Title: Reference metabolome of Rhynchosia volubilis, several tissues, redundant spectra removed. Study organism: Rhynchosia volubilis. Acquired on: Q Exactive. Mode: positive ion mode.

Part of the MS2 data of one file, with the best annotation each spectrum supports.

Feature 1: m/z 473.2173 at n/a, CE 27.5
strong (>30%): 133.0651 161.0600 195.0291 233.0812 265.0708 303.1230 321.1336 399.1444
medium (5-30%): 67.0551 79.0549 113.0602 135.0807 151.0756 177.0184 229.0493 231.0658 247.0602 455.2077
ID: Tentative composition C26H33O8+. (p = 0.86).
Peaks: 67.0551 = C5H7+; 79.0549 = C6H7+; 113.0602 = C6H9O2+; 133.0651 = C9H9O+; 135.0807 = C9H11O+; 151.0756 = C9H11O2+; 161.0600 = C10H9O2+; 177.0184 = C9H5O4+; 195.0291 = C9H7O5+; 229.0493 = C13H9O4+; 231.0658 = C13H11O4+; 233.0812 = C13H13O4+; 247.0602 = C13H11O5+; 265.0708 = C13H13O6+; 303.1230 = C17H19O5+; 321.1336 = C17H21O6+; 399.1444 = C22H23O7+ (C4H10O lost); 455.2077 = C26H31O7+ (H2O lost)

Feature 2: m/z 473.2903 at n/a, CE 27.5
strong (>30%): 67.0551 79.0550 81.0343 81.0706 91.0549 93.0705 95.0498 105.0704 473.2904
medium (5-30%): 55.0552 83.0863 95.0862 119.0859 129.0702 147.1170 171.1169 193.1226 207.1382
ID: The ion is C28H41O6+. (p = 0.98).
Peaks: 55.0552 = C4H7+; 67.0551 = C5H7+; 79.0550 = C6H7+; 81.0343 = C5H5O+; 81.0706 = C6H9+; 83.0863 = C6H11+; 91.0549 = C7H7+; 93.0705 = C7H9+; 95.0498 = C6H7O+; 95.0862 = C7H11+; 105.0704 = C8H9+; 119.0859 = C9H11+; 129.0702 = C10H9+; 147.1170 = C11H15+; 171.1169 = C13H15+; 193.1226 = C12H17O2+; 207.1382 = C13H19O2+; 473.2904 = C28H41O6+ precursor

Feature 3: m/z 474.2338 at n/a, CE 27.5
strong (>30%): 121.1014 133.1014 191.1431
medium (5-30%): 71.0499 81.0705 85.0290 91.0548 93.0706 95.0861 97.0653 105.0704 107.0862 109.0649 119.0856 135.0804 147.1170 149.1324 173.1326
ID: Ion C22H36NO10+, likely [M+NH4]+ of C22H32O10; structure open. (p = 0.98).
Peaks: 71.0499 = C4H7O+; 81.0705 = C6H9+; 85.0290 = C4H5O2+; 91.0548 = C7H7+; 93.0706 = C7H9+; 95.0861 = C7H11+; 97.0653 = C6H9O+; 105.0704 = C8H9+; 107.0862 = C8H11+; 109.0649 = C7H9O+; 119.0856 = C9H11+; 121.1014 = C9H13+; 133.1014 = C10H13+; 135.0804 = C9H11O+; 147.1170 = C11H15+; 149.1324 = C11H17+; 173.1326 = C13H17+; 191.1431 = C13H19O+

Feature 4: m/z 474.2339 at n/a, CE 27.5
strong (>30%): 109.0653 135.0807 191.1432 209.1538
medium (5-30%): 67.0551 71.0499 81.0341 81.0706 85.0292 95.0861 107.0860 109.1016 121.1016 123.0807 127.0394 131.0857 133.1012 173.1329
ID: Ion C22H36NO10+, likely [M+NH4]+ of C22H32O10; structure open. (p = 0.98).
Peaks: 67.0551 = C5H7+; 71.0499 = C4H7O+; 81.0341 = C5H5O+; 81.0706 = C6H9+; 85.0292 = C4H5O2+; 95.0861 = C7H11+; 107.0860 = C8H11+; 109.0653 = C7H9O+; 109.1016 = C8H13+; 121.1016 = C9H13+; 123.0807 = C8H11O+; 127.0394 = C6H7O3+; 131.0857 = C10H11+; 133.1012 = C10H13+; 135.0807 = C9H11O+; 173.1329 = C13H17+; 191.1432 = C13H19O+; 209.1538 = C13H21O2+

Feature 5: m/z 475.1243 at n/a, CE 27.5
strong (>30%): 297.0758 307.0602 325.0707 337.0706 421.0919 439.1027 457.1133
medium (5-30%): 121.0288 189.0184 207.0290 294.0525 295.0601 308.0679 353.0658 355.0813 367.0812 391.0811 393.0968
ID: Ion C23H23O11+, likely [M+H]+ of C23H22O11; structure open. (p = 0.94).
Peaks: 121.0288 = C7H5O2+; 207.0290 = C10H7O5+; 294.0525 = C17H10O5+•; 295.0601 = C17H11O5+; 297.0758 = C17H13O5+; 307.0602 = C18H11O5+; 308.0679 = C18H12O5+•; 325.0707 = C18H13O6+; 337.0706 = C19H13O6+; 353.0658 = C19H13O7+; 355.0813 = C19H15O7+; 367.0812 = C20H15O7+; 391.0811 = C22H15O7+ (CH8O4 lost); 393.0968 = C22H17O7+ (CH6O4 lost); 421.0919 = C23H17O8+ (3 H2O lost); 439.1027 = C23H19O9+ (2 H2O lost); 457.1133 = C23H21O10+ (H2O lost)

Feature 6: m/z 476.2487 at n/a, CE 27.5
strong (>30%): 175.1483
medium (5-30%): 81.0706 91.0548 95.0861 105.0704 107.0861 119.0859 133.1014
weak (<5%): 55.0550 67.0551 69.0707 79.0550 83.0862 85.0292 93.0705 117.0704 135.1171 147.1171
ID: Ion C22H38NO10+, likely [M+NH4]+ of C22H34O10; structure open. Likely class: Prenol lipids. (p = 0.97).
Peaks: 81.0706 = C6H9+; 91.0548 = C7H7+; 95.0861 = C7H11+; 105.0704 = C8H9+; 107.0861 = C8H11+; 119.0859 = C9H11+; 133.1014 = C10H13+; 147.1171 = C11H15+; 175.1483 = C13H19+

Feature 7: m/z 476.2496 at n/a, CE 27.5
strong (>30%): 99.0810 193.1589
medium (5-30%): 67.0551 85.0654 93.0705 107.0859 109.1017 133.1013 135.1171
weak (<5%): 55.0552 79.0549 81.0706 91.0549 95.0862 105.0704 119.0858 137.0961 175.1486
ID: Ion C22H38NO10+, likely [M+NH4]+ of C22H34O10; structure open. (p = 0.98).
Peaks: 55.0552 = C4H7+; 67.0551 = C5H7+; 81.0706 = C6H9+; 85.0654 = C5H9O+; 93.0705 = C7H9+; 95.0862 = C7H11+; 99.0810 = C6H11O+; 107.0859 = C8H11+; 109.1017 = C8H13+; 133.1013 = C10H13+; 135.1171 = C10H15+; 137.0961 = C9H13O+; 175.1486 = C13H19+; 193.1589 = C13H21O+

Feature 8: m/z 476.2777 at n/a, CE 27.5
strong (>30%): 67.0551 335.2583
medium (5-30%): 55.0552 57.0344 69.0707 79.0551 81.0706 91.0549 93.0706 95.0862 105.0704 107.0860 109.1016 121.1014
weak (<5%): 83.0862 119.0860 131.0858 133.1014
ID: Fragments are those of a lysophosphatidylethanolamine. Mass fits LPE 18:3, C23H42NO7P, as [M+H]+.
Peaks: 55.0552 = C4H7+; 57.0344 = C3H5O+; 67.0551 = C5H7+; 69.0707 = C5H9+; 79.0551 = C6H7+; 81.0706 = C6H9+; 91.0549 = C7H7+; 93.0706 = C7H9+; 95.0862 = C7H11+; 105.0704 = C8H9+; 107.0860 = C8H11+; 109.1016 = C8H13+; 119.0860 = C9H11+; 121.1014 = C9H13+; 335.2583 = C21H35O3+
